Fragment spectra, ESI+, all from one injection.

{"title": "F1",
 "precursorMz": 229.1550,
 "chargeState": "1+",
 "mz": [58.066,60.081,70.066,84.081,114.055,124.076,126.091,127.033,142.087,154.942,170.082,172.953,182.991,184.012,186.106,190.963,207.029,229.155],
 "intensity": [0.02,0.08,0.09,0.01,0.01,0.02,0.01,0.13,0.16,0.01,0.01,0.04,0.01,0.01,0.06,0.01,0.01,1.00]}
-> Ion formula C11H21N2O3+; adduct and structure open. Eluted at 0.3 min.
Peak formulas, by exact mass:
  m/z 58.066 C3H8N+
  m/z 60.081 C3H10N+
  m/z 70.066 C4H8N+
  m/z 114.055 C5H8NO2+
  m/z 124.076 C7H10NO+
  m/z 142.087 C7H12NO2+ (loss of C4H9NO)
  m/z 170.082 C8H12NO3+ (loss of C3H9N)
  m/z 229.155 C11H21N2O3+ (precursor)
Candidates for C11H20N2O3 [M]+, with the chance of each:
  Tmap, CC(C(=O)N1CCCC1C(=O)[O-])[N+](C)(C)C (30%)
  something else (70%)

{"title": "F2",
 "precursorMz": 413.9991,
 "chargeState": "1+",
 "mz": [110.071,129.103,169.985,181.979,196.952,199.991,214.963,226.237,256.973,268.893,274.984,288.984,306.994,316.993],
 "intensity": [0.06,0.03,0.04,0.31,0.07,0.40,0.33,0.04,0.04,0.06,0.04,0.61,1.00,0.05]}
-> Unassigned. Eluted at 0.3 min.

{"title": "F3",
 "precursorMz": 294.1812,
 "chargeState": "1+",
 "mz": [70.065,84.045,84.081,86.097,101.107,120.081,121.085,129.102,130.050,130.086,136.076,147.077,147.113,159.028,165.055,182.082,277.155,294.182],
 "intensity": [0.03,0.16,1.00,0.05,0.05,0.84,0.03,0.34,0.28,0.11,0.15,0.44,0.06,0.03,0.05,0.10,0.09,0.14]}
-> C15H24N3O3+; most likely C15H23N3O3 as [M+H]+. No structure assigned. Class: Carboxylic acids and derivatives. Eluted at 0.4 min.
Peak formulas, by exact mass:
  m/z 84.045 C4H6NO+
  m/z 84.081 C5H10N+
  m/z 86.097 C5H12N+
  m/z 101.107 C5H13N2+
  m/z 120.081 C8H10N+
  m/z 129.102 C6H13N2O+
  m/z 130.050 C5H8NO3+
  m/z 130.086 C6H12NO2+
  m/z 136.076 C8H10NO+
  m/z 147.077 C5H11N2O3+
  m/z 147.113 C6H15N2O2+
  m/z 165.055 C9H9O3+
  m/z 182.082 C9H12NO3+
  m/z 277.155 C15H21N2O3+ (loss of NH3)
  m/z 294.182 C15H24N3O3+ (precursor)
Candidates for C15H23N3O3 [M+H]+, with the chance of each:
  phenylalanyllysine, NCCCCC(NC(=O)C(N)Cc1ccccc1)C(=O)O (39%)
  Lysylphenylalanine, NCCCCC(N)C(=O)NC(Cc1ccccc1)C(=O)O (25%)
  NC(CCCCNC(=O)C(N)Cc1ccccc1)C(=O)O (3%)
  something else (33%)

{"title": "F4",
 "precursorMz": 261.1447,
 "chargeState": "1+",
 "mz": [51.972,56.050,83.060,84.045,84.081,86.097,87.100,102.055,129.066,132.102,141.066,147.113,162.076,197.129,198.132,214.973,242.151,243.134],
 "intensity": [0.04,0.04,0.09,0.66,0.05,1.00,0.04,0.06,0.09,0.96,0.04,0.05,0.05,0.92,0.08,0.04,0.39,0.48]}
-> C11H21N2O5+; most likely C11H20N2O5 as [M+H]+. No structure assigned. Eluted at 0.6 min.
Peak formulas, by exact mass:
  m/z 56.050 C3H6N+
  m/z 83.060 C4H7N2+
  m/z 84.045 C4H6NO+
  m/z 84.081 C5H10N+
  m/z 86.097 C5H12N+
  m/z 102.055 C4H8NO2+
  m/z 129.066 C5H9N2O2+
  m/z 132.102 C6H14NO2+
  m/z 141.066 C6H9N2O2+
  m/z 147.113 C6H15N2O2+
  m/z 162.076 C6H12NO4+ (loss of C5H9NO)
  m/z 197.129 C10H17N2O2+ (loss of CH2O2 + H2O)
  m/z 243.134 C11H19N2O4+ (loss of H2O)
Candidates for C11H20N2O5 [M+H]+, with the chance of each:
  glutamylisoleucine, CCC(C)C(NC(=O)C(N)CCC(=O)O)C(=O)O (43%)
  Glu-Leu, CC(C)CC(NC(=O)C(N)CCC(=O)O)C(=O)O (3%)
  gamma-Glu-Ile, CCC(C)C(NC(=O)CCC(N)C(=O)O)C(=O)O (3%)
  something else (51%)

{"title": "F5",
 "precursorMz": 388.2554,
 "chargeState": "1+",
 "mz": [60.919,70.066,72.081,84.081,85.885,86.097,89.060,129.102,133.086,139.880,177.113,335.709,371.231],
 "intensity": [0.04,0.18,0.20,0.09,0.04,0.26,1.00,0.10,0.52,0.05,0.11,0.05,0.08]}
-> Ion formula C16H38NO9+; adduct and structure open. Eluted at 2.5 min.
Peak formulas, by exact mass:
  m/z 89.060 C4H9O2+
  m/z 133.086 C6H13O3+
  m/z 177.113 C8H17O4+

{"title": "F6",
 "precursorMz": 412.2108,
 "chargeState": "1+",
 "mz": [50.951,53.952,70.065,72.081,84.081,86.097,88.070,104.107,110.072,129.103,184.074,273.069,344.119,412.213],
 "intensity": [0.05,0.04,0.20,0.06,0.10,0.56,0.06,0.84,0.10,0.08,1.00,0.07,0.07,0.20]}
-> C17H35NO8P+; most likely C17H34NO8P as [M+H]+. No structure assigned. Eluted at 2.7 min.
Peak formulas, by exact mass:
  m/z 70.065 C4H8N+
  m/z 72.081 C4H10N+
  m/z 84.081 C5H10N+
  m/z 86.097 C5H12N+
  m/z 104.107 C5H14NO+
  m/z 184.074 C5H15NO4P+
  m/z 412.213 C17H35NO8P+ (precursor)

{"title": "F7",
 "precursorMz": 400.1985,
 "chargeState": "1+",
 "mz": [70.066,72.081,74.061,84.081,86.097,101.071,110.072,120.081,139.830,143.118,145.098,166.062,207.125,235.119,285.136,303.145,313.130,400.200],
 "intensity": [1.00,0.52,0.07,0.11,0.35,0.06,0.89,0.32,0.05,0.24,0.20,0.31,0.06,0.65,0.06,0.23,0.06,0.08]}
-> C20H26N5O4+; most likely C20H25N5O4 as [M+H]+. No structure assigned. Eluted at 3.0 min.
Peak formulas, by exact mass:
  m/z 70.066 C4H8N+
  m/z 72.081 C4H10N+
  m/z 74.061 C3H8NO+
  m/z 84.081 C5H10N+
  m/z 86.097 C5H12N+
  m/z 101.071 C4H9N2O+
  m/z 110.072 C5H8N3+
  m/z 120.081 C8H10N+
  m/z 143.118 C7H15N2O+
  m/z 145.098 C6H13N2O2+
  m/z 166.062 C7H8N3O2+
  m/z 207.125 C10H15N4O+
  m/z 235.119 C11H15N4O2+
  m/z 285.136 C15H17N4O2+
  m/z 303.145 C15H19N4O3+ (loss of C5H7NO)
  m/z 313.130 C16H17N4O3+ (loss of C4H9NO)
  m/z 400.200 C20H26N5O4+ (precursor)
Candidates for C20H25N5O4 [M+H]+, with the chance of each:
  O=C(O)C(Cc1ccccc1)NC(=O)C(Cc1cnc[nH]1)NC(=O)C1CCCN1 (56%)
  something else (44%)

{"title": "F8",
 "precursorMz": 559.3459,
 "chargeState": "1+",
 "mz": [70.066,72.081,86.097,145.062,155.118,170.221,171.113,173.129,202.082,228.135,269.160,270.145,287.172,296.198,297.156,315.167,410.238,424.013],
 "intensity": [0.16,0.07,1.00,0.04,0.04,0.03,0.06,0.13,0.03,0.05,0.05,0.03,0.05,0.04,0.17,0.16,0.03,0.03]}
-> C25H47N6O8+; most likely C25H46N6O8 as [M+H]+. No structure assigned. Eluted at 3.1 min.
Peak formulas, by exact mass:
  m/z 70.066 C4H8N+
  m/z 72.081 C4H10N+
  m/z 86.097 C5H12N+
  m/z 155.118 C8H15N2O+
  m/z 171.113 C8H15N2O2+
  m/z 173.129 C8H17N2O2+
  m/z 228.135 C10H18N3O3+
  m/z 287.172 C12H23N4O4+
  m/z 297.156 C13H21N4O4+
  m/z 315.167 C13H23N4O5+

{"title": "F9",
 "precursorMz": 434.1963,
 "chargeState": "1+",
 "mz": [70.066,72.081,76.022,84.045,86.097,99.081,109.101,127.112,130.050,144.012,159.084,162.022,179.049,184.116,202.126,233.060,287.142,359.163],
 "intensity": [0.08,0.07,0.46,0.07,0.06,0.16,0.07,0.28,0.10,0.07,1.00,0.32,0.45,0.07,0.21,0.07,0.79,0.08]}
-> C18H32N3O7S+; most likely C18H31N3O7S as [M+H]+. No structure assigned. Eluted at 3.2 min.
Peak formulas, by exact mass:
  m/z 70.066 C4H8N+
  m/z 72.081 C4H10N+
  m/z 76.022 C2H6NS+
  m/z 84.045 C4H6NO+
  m/z 86.097 C5H12N+
  m/z 99.081 C6H11O+
  m/z 109.101 C8H13+
  m/z 127.112 C8H15O+
  m/z 130.050 C5H8NO3+
  m/z 144.012 C5H6NO2S+
  m/z 159.084 C8H15OS+
  m/z 162.022 C5H8NO3S+
  m/z 184.116 C10H18NS+
  m/z 202.126 C10H20NOS+
  m/z 287.142 C13H23N2O3S+
  m/z 359.163 C16H27N2O5S+ (loss of C2H5NO2)
Candidates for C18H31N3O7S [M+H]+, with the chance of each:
  CCCCCC(=O)CCSCC(NC(=O)CCC(N)C(=O)O)C(=O)NCC(=O)O (in silico) (21%)
  something else (79%)

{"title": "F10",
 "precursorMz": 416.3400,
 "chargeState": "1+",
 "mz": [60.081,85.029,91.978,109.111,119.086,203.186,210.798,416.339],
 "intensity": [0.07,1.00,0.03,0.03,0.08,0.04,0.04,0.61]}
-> Ion formula C23H46NO5+; adduct and structure open. Class: Fatty Acyls. Eluted at 5.8 min.
Peak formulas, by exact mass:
  m/z 60.081 C3H10N+
  m/z 85.029 C4H5O2+
  m/z 119.086 C9H11+
  m/z 416.339 C23H46NO5+ (precursor)

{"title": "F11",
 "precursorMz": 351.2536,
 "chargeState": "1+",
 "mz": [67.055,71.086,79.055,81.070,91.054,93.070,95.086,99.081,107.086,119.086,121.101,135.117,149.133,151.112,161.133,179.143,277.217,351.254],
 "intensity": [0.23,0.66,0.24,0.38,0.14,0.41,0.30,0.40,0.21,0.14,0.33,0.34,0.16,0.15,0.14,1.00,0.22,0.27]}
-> Ion formula C21H35O4+; adduct and structure open. Eluted at 6.0 min.
Peak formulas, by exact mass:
  m/z 67.055 C5H7+
  m/z 71.086 C5H11+
  m/z 79.055 C6H7+
  m/z 81.070 C6H9+
  m/z 91.054 C7H7+
  m/z 93.070 C7H9+
  m/z 95.086 C7H11+
  m/z 99.081 C6H11O+
  m/z 107.086 C8H11+
  m/z 119.086 C9H11+
  m/z 121.101 C9H13+
  m/z 135.117 C10H15+
  m/z 149.133 C11H17+
  m/z 151.112 C10H15O+
  m/z 161.133 C12H17+
  m/z 179.143 C12H19O+
  m/z 277.217 C18H29O2+ (loss of C3H6O2)
  m/z 351.254 C21H35O4+ (precursor)

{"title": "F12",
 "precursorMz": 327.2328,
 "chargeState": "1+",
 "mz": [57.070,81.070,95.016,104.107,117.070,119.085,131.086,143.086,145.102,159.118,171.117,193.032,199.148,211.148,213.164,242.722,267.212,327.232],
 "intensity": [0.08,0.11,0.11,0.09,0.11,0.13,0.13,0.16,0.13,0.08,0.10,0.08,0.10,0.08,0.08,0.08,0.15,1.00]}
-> Ion formula C22H31O2+; adduct and structure open. Eluted at 6.3 min.
Peak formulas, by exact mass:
  m/z 57.070 C4H9+
  m/z 81.070 C6H9+
  m/z 117.070 C9H9+
  m/z 119.085 C9H11+
  m/z 131.086 C10H11+
  m/z 143.086 C11H11+
  m/z 145.102 C11H13+
  m/z 159.118 C12H15+
  m/z 171.117 C13H15+
  m/z 199.148 C15H19+
  m/z 211.148 C16H19+
  m/z 213.164 C16H21+
  m/z 267.212 C20H27+ (loss of C2H4O2)
  m/z 327.232 C22H31O2+ (precursor)

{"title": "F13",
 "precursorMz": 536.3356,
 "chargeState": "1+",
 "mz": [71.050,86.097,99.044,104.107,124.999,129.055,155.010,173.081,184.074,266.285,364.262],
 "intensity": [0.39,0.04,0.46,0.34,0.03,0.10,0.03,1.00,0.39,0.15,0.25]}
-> Ion formula C26H51NO8P+; adduct and structure open. Eluted at 6.7 min.
Peak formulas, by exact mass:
  m/z 71.050 C4H7O+
  m/z 99.044 C5H7O2+
  m/z 104.107 C5H14NO+
  m/z 129.055 C6H9O3+
  m/z 173.081 C8H13O4+
  m/z 184.074 C5H15NO4P+
  m/z 266.285 C18H36N+
  m/z 364.262 C18H39NO4P+

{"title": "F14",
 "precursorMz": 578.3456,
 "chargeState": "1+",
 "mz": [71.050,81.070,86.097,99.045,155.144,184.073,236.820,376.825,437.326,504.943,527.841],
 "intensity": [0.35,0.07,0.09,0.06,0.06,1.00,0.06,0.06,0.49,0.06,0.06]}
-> Ion formula C28H53NO9P+; adduct and structure open. Eluted at 6.7 min.
Peak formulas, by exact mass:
  m/z 71.050 C4H7O+
  m/z 81.070 C6H9+
  m/z 86.097 C5H12N+
  m/z 99.045 C5H7O2+
  m/z 155.144 C10H19O+
  m/z 184.073 C5H15NO4P+
  m/z 437.326 C26H45O5+

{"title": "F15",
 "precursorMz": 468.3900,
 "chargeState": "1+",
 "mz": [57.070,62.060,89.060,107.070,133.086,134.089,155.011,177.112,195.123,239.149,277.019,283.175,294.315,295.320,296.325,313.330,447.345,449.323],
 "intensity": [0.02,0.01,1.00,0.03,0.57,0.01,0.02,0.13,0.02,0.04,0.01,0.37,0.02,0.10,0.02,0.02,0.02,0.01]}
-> C24H54NO7+; most likely C24H50O7 as [M+NH4]+. No structure assigned. Class: Organooxygen compounds. Eluted at 7.0 min.
Peak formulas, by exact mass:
  m/z 283.175 C12H27O7+
Candidates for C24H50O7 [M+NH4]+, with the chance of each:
  Hexaethylene glycol monododecyl ether, CCCCCCCCCCCCOCCOCCOCCOCCOCCOCCO (15%)
  CCCCCCCCCCC(C)OCCOCCOCCOCCOCCOCCO (in silico) (5%)
  CCCCCCCC(CCCC)OCCOCCOCCOCCOCCOCCO (4%)
  something else (76%)

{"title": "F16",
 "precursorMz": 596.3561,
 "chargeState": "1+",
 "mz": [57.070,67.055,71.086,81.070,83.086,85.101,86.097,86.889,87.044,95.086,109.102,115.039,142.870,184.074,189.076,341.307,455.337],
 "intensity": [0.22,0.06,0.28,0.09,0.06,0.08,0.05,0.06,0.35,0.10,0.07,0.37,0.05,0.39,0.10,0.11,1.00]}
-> Ion formula C28H55NO10P+; adduct and structure open. Eluted at 7.0 min.
Peak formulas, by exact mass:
  m/z 57.070 C4H9+
  m/z 67.055 C5H7+
  m/z 71.086 C5H11+
  m/z 81.070 C6H9+
  m/z 83.086 C6H11+
  m/z 85.101 C6H13+
  m/z 86.097 C5H12N+
  m/z 87.044 C4H7O2+
  m/z 95.086 C7H11+
  m/z 109.102 C8H13+
  m/z 115.039 C5H7O3+
  m/z 184.074 C5H15NO4P+
  m/z 189.076 C8H13O5+
  m/z 341.307 C21H41O3+
  m/z 455.337 C26H47O6+

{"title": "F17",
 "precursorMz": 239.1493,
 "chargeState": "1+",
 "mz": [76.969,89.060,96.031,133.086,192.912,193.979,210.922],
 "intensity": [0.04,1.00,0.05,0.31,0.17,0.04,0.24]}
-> Ion formula C10H23O6+; adduct and structure open. Possibly formed in the source. Eluted at 7.0 min.
Peak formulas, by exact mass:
  m/z 89.060 C4H9O2+
  m/z 133.086 C6H13O3+

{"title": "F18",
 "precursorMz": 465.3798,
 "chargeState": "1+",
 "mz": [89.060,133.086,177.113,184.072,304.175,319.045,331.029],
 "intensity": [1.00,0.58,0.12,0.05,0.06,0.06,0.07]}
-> C25H53O7+; most likely C25H52O7 as [M+H]+. No structure assigned. Class: Organooxygen compounds. Eluted at 7.4 min.
Candidates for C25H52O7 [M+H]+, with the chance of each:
  CCCCCCCCCCCCCOCCOCCOCCOCCOCCOCCO (18%)
  CCCCCCCCCCCC(C)OCCOCCOCCOCCOCCOCCO (in silico) (9%)
  something else (73%)

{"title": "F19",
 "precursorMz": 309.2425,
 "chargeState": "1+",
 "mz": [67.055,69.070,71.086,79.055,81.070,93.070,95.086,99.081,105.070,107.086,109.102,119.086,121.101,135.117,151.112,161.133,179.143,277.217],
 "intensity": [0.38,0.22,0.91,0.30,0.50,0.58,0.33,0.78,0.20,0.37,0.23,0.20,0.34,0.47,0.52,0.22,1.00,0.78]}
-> Ion formula C19H33O3+; adduct and structure open. Eluted at 7.5 min.
Peak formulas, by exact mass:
  m/z 67.055 C5H7+
  m/z 69.070 C5H9+
  m/z 71.086 C5H11+
  m/z 79.055 C6H7+
  m/z 81.070 C6H9+
  m/z 93.070 C7H9+
  m/z 95.086 C7H11+
  m/z 99.081 C6H11O+
  m/z 105.070 C8H9+
  m/z 107.086 C8H11+
  m/z 109.102 C8H13+
  m/z 119.086 C9H11+
  m/z 121.101 C9H13+
  m/z 135.117 C10H15+
  m/z 151.112 C10H15O+
  m/z 161.133 C12H17+
  m/z 179.143 C12H19O+
  m/z 277.217 C18H29O2+ (loss of CH4O)

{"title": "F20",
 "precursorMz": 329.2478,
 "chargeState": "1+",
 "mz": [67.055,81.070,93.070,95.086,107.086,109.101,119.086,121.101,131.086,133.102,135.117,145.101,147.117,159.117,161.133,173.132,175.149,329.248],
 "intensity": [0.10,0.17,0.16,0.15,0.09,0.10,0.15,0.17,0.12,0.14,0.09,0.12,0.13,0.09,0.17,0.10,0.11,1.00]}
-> Level 3: related to the [M+H]+ ion of 2-Androstenone, CC12CCC3C(CCC4CC=CCC43C)C1CCC2=O, with +C3H4O (+56.0262 Da). 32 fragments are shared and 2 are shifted. Ion C22H33O2+, neutral C22H32O2. The link is tentative. Eluted at 7.7 min.
Peak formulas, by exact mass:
  m/z 67.055 C5H7+
  m/z 81.070 C6H9+
  m/z 93.070 C7H9+
  m/z 95.086 C7H11+
  m/z 107.086 C8H11+
  m/z 109.101 C8H13+
  m/z 119.086 C9H11+
  m/z 121.101 C9H13+
  m/z 131.086 C10H11+
  m/z 133.102 C10H13+
  m/z 135.117 C10H15+
  m/z 145.101 C11H13+
  m/z 147.117 C11H15+
  m/z 159.117 C12H15+
  m/z 161.133 C12H17+
  m/z 173.132 C13H17+
  m/z 175.149 C13H19+
  m/z 329.248 C22H33O2+ (precursor)

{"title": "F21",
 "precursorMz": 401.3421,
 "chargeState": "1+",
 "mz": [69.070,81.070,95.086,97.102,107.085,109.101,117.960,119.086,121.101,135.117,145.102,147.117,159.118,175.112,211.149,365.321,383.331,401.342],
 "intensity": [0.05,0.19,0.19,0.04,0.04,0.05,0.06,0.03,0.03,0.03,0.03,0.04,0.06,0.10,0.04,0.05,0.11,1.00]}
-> Ion formula C27H45O2+; adduct and structure open. Eluted at 8.7 min.
Peak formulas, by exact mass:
  m/z 69.070 C5H9+
  m/z 81.070 C6H9+
  m/z 95.086 C7H11+
  m/z 97.102 C7H13+
  m/z 107.085 C8H11+
  m/z 109.101 C8H13+
  m/z 119.086 C9H11+
  m/z 121.101 C9H13+
  m/z 135.117 C10H15+
  m/z 145.102 C11H13+
  m/z 147.117 C11H15+
  m/z 175.112 C12H15O+
  m/z 211.149 C16H19+
  m/z 365.321 C27H41+ (loss of 2 H2O)
  m/z 383.331 C27H43O+ (loss of H2O)
  m/z 401.342 C27H45O2+ (precursor)

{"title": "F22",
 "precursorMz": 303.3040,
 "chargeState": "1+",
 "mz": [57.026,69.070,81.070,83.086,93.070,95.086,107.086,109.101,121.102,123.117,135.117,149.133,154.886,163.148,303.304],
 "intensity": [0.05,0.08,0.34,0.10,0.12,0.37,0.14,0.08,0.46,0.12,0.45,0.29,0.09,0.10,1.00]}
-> Ion formula C22H39+; adduct and structure open. Eluted at 9.0 min.
Peak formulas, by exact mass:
  m/z 69.070 C5H9+
  m/z 81.070 C6H9+
  m/z 83.086 C6H11+
  m/z 93.070 C7H9+
  m/z 95.086 C7H11+
  m/z 107.086 C8H11+
  m/z 109.101 C8H13+
  m/z 121.102 C9H13+
  m/z 123.117 C9H15+
  m/z 135.117 C10H15+
  m/z 149.133 C11H17+
  m/z 163.148 C12H19+
  m/z 303.304 C22H39+ (precursor)
Candidates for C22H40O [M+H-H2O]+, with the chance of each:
  2-ethyl-3-[(2Z,5Z)-octadeca-2,5-dienyl]oxirane, CCCCCCCCCCCCC=CCC=CCC1OC1CC (5%)
  CCC=CCC=CCC=CC(O)CCCCCCCCCCC (in silico) (3%)
  2-dodecyl-3-[(2Z,5Z)-octa-2,5-dienyl]oxirane, CCC=CCC=CCC1OC1CCCCCCCCCCCC (3%)
  something else (89%)

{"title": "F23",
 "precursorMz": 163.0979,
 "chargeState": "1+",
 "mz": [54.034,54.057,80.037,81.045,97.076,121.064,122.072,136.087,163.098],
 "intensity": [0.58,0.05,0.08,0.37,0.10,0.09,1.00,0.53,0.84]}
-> Ion formula C8H11N4+; adduct and structure open. Eluted at 11.4 min.
Peak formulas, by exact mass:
  m/z 54.034 C3H4N+
  m/z 81.045 C4H5N2+ (loss of C4H6N2)
  m/z 97.076 C5H9N2+ (loss of C3H2N2)
  m/z 122.072 C6H8N3+ (loss of C2H3N)
  m/z 136.087 C7H10N3+ (loss of HCN)
  m/z 163.098 C8H11N4+ (precursor)

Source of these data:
Organism or sample type: Mus musculus
Instrument: Q Exactive
Material: esophagus
Extract: methanol-water (1:1)
Method: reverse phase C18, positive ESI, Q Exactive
Project: ABX 3D Mouse Plates 1-16
